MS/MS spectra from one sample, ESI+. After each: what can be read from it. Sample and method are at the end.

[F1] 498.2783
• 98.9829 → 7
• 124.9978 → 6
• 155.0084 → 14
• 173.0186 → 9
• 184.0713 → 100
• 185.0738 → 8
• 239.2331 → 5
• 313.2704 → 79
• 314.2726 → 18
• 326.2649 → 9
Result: [M+H]+ of LPS 16:0, C22H44NO9P. Confidence 0.92. Observed at 5.7 min.

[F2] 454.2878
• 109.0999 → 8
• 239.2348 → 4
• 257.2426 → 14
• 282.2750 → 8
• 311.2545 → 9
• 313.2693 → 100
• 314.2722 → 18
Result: Peaks explained: 313.2693 C19H37O3+, 311.2545 C19H35O3+, 282.2750 C18H36NO+, 109.0999 C8H13+. Ion formula C21H45NO7P+; adduct and structure open. Likely class: Glycerophospholipids. Confidence 1.00. Observed at 5.7 min.

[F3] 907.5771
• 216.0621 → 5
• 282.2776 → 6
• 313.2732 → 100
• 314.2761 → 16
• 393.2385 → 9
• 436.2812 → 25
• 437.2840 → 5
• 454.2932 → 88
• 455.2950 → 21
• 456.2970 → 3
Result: Ion formula C42H89N2O14P2+; adduct and structure open. Likely class: Glycerophospholipids. Confidence 1.00. Observed at 5.8 min.

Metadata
Organism or sample type: Homo sapiens
MS platform: maXis
Study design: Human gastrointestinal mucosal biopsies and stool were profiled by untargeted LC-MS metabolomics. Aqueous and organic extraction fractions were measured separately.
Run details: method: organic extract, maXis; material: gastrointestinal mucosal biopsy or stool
Dataset: Human dataset
